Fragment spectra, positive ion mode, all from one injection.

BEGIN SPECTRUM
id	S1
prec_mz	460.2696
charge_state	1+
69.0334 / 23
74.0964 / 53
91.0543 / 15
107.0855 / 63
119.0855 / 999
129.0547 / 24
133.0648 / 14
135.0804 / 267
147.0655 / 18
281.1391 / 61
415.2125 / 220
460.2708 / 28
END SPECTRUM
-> Precursor ion composition C26H38NO6+; no structure assigned. Retention 487 s. Energy setting: 35.
Peaks:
74.0964 C4H12N+
107.0855 C8H11+
119.0855 C9H11+
135.0804 C9H11O+
281.1391 C15H21O5+
415.2125 C24H31O6+ (loss of C2H7N)
460.2708 C26H38NO6+ precursor

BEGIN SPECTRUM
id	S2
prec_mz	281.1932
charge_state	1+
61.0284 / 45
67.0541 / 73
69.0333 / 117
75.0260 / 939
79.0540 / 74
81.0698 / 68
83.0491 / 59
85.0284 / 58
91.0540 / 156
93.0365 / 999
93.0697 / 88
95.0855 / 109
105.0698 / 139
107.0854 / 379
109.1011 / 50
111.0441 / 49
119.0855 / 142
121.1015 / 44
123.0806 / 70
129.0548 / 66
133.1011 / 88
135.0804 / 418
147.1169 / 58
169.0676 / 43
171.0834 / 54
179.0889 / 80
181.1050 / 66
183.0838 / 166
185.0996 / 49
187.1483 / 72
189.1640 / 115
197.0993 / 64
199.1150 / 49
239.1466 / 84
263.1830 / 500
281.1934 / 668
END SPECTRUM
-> Level 4: C17H29OS+. Retention 482 s. Energy setting: 35.
Peaks:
67.0541 C5H7+
69.0333 C4H5O+
75.0260 C3H7S+
79.0540 C6H7+
81.0698 C6H9+
83.0491 C5H7O+
91.0540 C7H7+
93.0365 C3H9OS+
93.0697 C7H9+
95.0855 C7H11+
105.0698 C8H9+
107.0854 C8H11+
109.1011 C8H13+
119.0855 C9H11+
121.1015 C9H13+
123.0806 C8H11O+
133.1011 C10H13+
135.0804 C9H11O+
147.1169 C11H15+
169.0676 C9H13OS+
171.0834 C9H15OS+
179.0889 C11H15S+
181.1050 C11H17S+
183.0838 C10H15OS+ (loss of C7H14)
185.0996 C10H17OS+ (loss of C7H12)
187.1483 C14H19+ (loss of C3H10OS)
189.1640 C14H21+ (loss of C3H8OS)
197.0993 C11H17OS+ (loss of C6H12)
199.1150 C11H19OS+ (loss of C6H10)
239.1466 C14H23OS+ (loss of C3H6)
263.1830 C17H27S+ (loss of H2O)
281.1934 C17H29OS+ precursor

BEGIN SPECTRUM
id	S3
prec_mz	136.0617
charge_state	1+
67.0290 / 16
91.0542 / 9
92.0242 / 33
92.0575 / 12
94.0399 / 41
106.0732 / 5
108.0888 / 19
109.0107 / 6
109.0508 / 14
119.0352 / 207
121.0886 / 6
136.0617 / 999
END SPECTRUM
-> Putatively Adenine (C5H5N5, [M+H]+): Nc1ncnc2[nH]cnc12. Belongs to Organoheterocyclic compounds > Imidazopyrimidines. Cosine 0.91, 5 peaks. Retention 486 s. Energy setting: 35.
Peaks:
67.0290 C3H3N2+ (loss of C2H3N3)
92.0242 C4H2N3+ (loss of CH4N2)
94.0399 C4H4N3+ (loss of CH2N2)
109.0508 C4H5N4+ (loss of HCN)
119.0352 C5H3N4+ (loss of NH3)
136.0617 C5H6N5+ precursor

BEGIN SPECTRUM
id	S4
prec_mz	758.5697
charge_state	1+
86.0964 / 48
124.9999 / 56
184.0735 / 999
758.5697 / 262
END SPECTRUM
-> Lipid PC 34:2 (C42H80NO8P, [M+H]+); chains and positions are not fixed. Retention 482 s. Energy setting: 35.
Peaks:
86.0964 C5H12N+
124.9999 C2H6O4P+
184.0735 C5H15NO4P+
758.5697 C42H81NO8P+ precursor

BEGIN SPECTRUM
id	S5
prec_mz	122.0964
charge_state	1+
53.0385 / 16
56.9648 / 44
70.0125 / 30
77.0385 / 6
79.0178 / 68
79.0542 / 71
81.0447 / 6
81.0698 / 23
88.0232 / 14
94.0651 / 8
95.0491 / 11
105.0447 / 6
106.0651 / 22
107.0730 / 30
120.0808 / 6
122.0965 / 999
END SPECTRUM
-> Composition C8H12N+; not identified further. Retention 486 s. Energy setting: 35.
Peaks:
53.0385 C4H5+ (loss of C4H7N)
77.0385 C6H5+ (loss of C2H7N)
79.0542 C6H7+ (loss of C2H5N)
81.0698 C6H9+ (loss of C2H3N)
94.0651 C6H8N+ (loss of C2H4)
106.0651 C7H8N+ (loss of CH4)
107.0730 C7H9N+•
122.0965 C8H12N+ precursor

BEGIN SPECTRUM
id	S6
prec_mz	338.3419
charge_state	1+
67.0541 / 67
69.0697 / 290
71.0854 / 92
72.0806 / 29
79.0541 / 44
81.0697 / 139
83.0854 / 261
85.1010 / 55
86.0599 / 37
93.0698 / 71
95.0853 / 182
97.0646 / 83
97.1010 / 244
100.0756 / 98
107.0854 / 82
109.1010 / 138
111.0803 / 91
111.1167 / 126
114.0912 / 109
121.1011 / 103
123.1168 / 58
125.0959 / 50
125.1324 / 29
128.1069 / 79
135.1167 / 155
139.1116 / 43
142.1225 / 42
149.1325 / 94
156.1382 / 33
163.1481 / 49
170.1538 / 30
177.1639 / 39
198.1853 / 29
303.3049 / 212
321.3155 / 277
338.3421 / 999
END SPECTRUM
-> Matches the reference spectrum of FA 22:1 amide: C22H43NO, ion [M+H]+. Retention 488 s. Energy setting: 35.
Peaks:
67.0541 C5H7+
69.0697 C5H9+
71.0854 C5H11+
81.0697 C6H9+
83.0854 C6H11+
85.1010 C6H13+
86.0599 C4H8NO+
93.0698 C7H9+
95.0853 C7H11+
97.0646 C6H9O+
97.1010 C7H13+
100.0756 C5H10NO+
107.0854 C8H11+
109.1010 C8H13+
111.0803 C7H11O+
111.1167 C8H15+
114.0912 C6H12NO+
121.1011 C9H13+
123.1168 C9H15+
125.0959 C8H13O+
125.1324 C9H17+
128.1069 C7H14NO+
135.1167 C10H15+
139.1116 C9H15O+
142.1225 C8H16NO+
149.1325 C11H17+
156.1382 C9H18NO+
163.1481 C12H19+
170.1538 C10H20NO+
177.1639 C13H21+
198.1853 C12H24NO+
303.3049 C22H39+ (loss of H2O + NH3)
321.3155 C22H41O+ (loss of NH3)
338.3421 C22H44NO+ precursor

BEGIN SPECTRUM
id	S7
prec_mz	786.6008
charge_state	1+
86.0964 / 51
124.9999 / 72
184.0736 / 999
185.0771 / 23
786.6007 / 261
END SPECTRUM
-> Composition C44H85NO8P+; not identified further. Retention 489 s. Energy setting: 35.
Peaks:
86.0964 C5H12N+
124.9999 C2H6O4P+
184.0736 C5H15NO4P+
786.6007 C44H85NO8P+ precursor

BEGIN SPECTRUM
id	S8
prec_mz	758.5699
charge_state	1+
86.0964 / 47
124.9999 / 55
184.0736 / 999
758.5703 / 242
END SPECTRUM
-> Lipid PC 34:2 (C42H80NO8P, [M+H]+); chains and positions are not fixed. Retention 487 s. Energy setting: 35.
Peaks:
86.0964 C5H12N+
124.9999 C2H6O4P+
184.0736 C5H15NO4P+
758.5703 C42H81NO8P+ precursor

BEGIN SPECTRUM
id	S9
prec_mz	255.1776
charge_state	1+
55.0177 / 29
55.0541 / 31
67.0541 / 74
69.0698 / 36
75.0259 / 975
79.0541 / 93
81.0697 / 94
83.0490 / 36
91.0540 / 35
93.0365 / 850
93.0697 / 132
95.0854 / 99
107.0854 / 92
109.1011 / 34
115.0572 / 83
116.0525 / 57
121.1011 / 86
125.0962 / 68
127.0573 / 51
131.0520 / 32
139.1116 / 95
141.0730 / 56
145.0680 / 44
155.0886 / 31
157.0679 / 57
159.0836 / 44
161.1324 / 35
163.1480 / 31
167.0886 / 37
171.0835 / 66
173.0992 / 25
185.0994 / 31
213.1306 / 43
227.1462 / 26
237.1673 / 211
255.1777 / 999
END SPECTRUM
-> Precursor ion composition C15H27OS+; no structure assigned. Retention 488 s. Energy setting: 35.
Peaks:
67.0541 C5H7+
75.0259 C3H7S+
79.0541 C6H7+
81.0697 C6H9+
93.0365 C3H9OS+
93.0697 C7H9+
95.0854 C7H11+
107.0854 C8H11+
115.0572 C6H11S+
121.1011 C9H13+
125.0962 C8H13O+
127.0573 C7H11S+
139.1116 C9H15O+
141.0730 C8H13S+
145.0680 C7H13OS+
157.0679 C8H13OS+ (loss of C7H14)
159.0836 C8H15OS+ (loss of C7H12)
171.0835 C9H15OS+ (loss of C6H12)
213.1306 C12H21OS+ (loss of C3H6)
237.1673 C15H25S+ (loss of H2O)
255.1777 C15H27OS+ precursor

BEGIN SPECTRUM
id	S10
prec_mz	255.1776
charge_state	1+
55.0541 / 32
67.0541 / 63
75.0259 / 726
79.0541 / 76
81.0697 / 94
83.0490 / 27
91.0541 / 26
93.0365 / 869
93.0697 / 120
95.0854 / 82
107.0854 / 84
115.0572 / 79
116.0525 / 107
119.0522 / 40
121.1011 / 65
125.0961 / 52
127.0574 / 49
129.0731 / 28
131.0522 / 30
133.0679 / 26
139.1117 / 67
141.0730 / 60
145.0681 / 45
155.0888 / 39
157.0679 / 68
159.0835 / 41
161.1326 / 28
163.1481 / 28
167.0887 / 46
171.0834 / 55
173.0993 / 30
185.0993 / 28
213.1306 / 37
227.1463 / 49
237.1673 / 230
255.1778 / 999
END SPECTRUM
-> Formula only (level 4): ion C15H27OS+; adduct uncertain. Retention 485 s. Energy setting: 35.
Peaks:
67.0541 C5H7+
75.0259 C3H7S+
79.0541 C6H7+
81.0697 C6H9+
93.0365 C3H9OS+
93.0697 C7H9+
95.0854 C7H11+
107.0854 C8H11+
115.0572 C6H11S+
119.0522 C5H11OS+
121.1011 C9H13+
125.0961 C8H13O+
127.0574 C7H11S+
139.1117 C9H15O+
141.0730 C8H13S+
145.0681 C7H13OS+
155.0888 C9H15S+
157.0679 C8H13OS+ (loss of C7H14)
159.0835 C8H15OS+ (loss of C7H12)
167.0887 C10H15S+ (loss of C5H12O)
171.0834 C9H15OS+ (loss of C6H12)
213.1306 C12H21OS+ (loss of C3H6)
227.1463 C13H23OS+ (loss of C2H4)
237.1673 C15H25S+ (loss of H2O)
255.1778 C15H27OS+ precursor

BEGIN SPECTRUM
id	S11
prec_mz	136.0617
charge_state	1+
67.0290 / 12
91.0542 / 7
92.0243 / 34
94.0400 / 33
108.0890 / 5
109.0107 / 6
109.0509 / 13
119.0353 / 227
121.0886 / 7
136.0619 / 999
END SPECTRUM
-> Putatively Adenine (C5H5N5, [M+H]+): n1c[nH]c2ncnc(N)c12. Class: Organoheterocyclic compounds / Imidazopyrimidines. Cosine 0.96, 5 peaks. Retention 489 s. Energy setting: 35.
Peaks:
67.0290 C3H3N2+ (loss of C2H3N3)
92.0243 C4H2N3+ (loss of CH4N2)
94.0400 C4H4N3+ (loss of CH2N2)
109.0509 C4H5N4+ (loss of HCN)
119.0353 C5H3N4+ (loss of NH3)
136.0619 C5H6N5+ precursor

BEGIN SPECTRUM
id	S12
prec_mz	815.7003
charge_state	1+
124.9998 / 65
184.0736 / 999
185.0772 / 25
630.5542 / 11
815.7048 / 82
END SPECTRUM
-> C47H96N2O6P+; most likely C47H95N2O6P as [M+H]+. No structure assigned. Class: Sphingolipids. Retention 491 s. Energy setting: 35.
Peaks:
124.9998 C2H6O4P+
184.0736 C5H15NO4P+
815.7048 C47H96N2O6P+ precursor

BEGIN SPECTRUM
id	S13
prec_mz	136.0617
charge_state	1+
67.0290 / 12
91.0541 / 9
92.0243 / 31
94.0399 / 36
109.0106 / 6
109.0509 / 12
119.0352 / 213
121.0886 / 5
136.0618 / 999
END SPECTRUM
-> [M+H]+ of Adenine (C5H5N5); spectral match. Nc1ncnc2[nH]cnc12 A positional isomer or stereoisomer could give the same spectrum. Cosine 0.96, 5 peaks. Retention 482 s. Energy setting: 35.
Peaks:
67.0290 C3H3N2+ (loss of C2H3N3)
92.0243 C4H2N3+ (loss of CH4N2)
94.0399 C4H4N3+ (loss of CH2N2)
109.0509 C4H5N4+ (loss of HCN)
119.0352 C5H3N4+ (loss of NH3)
136.0618 C5H6N5+ precursor

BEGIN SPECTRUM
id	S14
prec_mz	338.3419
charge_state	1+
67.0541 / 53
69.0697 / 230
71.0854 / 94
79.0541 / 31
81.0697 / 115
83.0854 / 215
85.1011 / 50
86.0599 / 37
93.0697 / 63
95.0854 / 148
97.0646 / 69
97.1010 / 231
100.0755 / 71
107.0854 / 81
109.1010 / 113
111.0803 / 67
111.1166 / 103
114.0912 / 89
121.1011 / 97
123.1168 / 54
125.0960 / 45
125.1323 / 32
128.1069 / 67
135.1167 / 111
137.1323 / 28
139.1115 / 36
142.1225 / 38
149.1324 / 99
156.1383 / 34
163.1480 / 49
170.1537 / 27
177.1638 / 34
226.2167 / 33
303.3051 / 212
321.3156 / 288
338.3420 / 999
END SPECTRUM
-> C22H43NO, seen as [M+H]+: FA 22:1 amide. (fatty acid amide). Retention 485 s. Energy setting: 35.
Peaks:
67.0541 C5H7+
69.0697 C5H9+
71.0854 C5H11+
79.0541 C6H7+
81.0697 C6H9+
83.0854 C6H11+
85.1011 C6H13+
86.0599 C4H8NO+
93.0697 C7H9+
95.0854 C7H11+
97.0646 C6H9O+
97.1010 C7H13+
100.0755 C5H10NO+
107.0854 C8H11+
109.1010 C8H13+
111.0803 C7H11O+
111.1166 C8H15+
114.0912 C6H12NO+
121.1011 C9H13+
123.1168 C9H15+
125.0960 C8H13O+
125.1323 C9H17+
128.1069 C7H14NO+
135.1167 C10H15+
137.1323 C10H17+
139.1115 C9H15O+
142.1225 C8H16NO+
149.1324 C11H17+
156.1383 C9H18NO+
163.1480 C12H19+
170.1537 C10H20NO+
177.1638 C13H21+
226.2167 C14H28NO+
303.3051 C22H39+ (loss of H2O + NH3)
321.3156 C22H41O+ (loss of NH3)
338.3420 C22H44NO+ precursor

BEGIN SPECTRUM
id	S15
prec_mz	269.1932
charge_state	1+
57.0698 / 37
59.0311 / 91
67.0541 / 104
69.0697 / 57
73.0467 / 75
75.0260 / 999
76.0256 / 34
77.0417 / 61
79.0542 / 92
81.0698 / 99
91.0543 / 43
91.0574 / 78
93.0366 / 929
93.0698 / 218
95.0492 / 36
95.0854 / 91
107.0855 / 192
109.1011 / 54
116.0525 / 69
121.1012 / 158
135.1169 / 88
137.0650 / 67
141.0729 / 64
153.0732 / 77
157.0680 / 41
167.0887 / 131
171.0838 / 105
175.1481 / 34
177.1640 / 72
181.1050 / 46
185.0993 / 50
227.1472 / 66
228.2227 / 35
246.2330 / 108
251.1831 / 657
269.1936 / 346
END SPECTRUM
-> Formula only (level 4): ion C16H29OS+; adduct uncertain. Retention 481 s. Energy setting: 35.
Peaks:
67.0541 C5H7+
69.0697 C5H9+
75.0260 C3H7S+
77.0417 C3H9S+
79.0542 C6H7+
81.0698 C6H9+
91.0543 C7H7+
91.0574 C4H11S+
93.0366 C3H9OS+
93.0698 C7H9+
95.0854 C7H11+
107.0855 C8H11+
109.1011 C8H13+
121.1012 C9H13+
135.1169 C10H15+
141.0729 C8H13S+
153.0732 C9H13S+
157.0680 C8H13OS+
167.0887 C10H15S+
171.0838 C9H15OS+ (loss of C7H14)
177.1640 C13H21+ (loss of C3H8OS)
181.1050 C11H17S+ (loss of C5H12O)
185.0993 C10H17OS+ (loss of C6H12)
227.1472 C13H23OS+ (loss of C3H6)
251.1831 C16H27S+ (loss of H2O)
269.1936 C16H29OS+ precursor

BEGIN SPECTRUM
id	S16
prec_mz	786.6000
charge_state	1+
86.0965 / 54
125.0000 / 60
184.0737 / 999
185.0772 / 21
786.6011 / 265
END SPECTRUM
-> Composition C44H85NO8P+; not identified further. Class: Glycerophospholipids. Retention 485 s. Energy setting: 35.
Peaks:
86.0965 C5H12N+
125.0000 C2H6O4P+
184.0737 C5H15NO4P+
786.6011 C44H85NO8P+ precursor

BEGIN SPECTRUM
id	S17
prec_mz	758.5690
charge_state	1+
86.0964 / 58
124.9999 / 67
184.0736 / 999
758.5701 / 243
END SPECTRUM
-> Lipid PC 34:2 (C42H80NO8P, [M+H]+); chains and positions are not fixed. Retention 485 s. Energy setting: 35.
Peaks:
86.0964 C5H12N+
124.9999 C2H6O4P+
184.0736 C5H15NO4P+
758.5701 C42H81NO8P+ precursor

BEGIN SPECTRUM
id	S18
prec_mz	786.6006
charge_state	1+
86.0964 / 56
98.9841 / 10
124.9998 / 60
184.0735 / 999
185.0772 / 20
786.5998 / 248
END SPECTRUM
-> Lipid: PC 36:2 (C44H84NO8P, [M+H]+). Retention 481 s. Energy setting: 35.
Peaks:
86.0964 C5H12N+
124.9998 C2H6O4P+
184.0735 C5H15NO4P+
786.5998 C44H85NO8P+ precursor

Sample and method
Sample origin: Homo sapiens
Instrument: Thermo Orbitrap Fusion Lumos Tribrid
Study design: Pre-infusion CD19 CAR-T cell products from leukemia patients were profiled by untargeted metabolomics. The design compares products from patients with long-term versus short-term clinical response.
Sample metadata: method: reversed-phase positive mode; material: pre-infusion CD19 CAR-T cells; clinical group: leukemia; outcome: Short term responders; sample source: CAR-T cells
Title: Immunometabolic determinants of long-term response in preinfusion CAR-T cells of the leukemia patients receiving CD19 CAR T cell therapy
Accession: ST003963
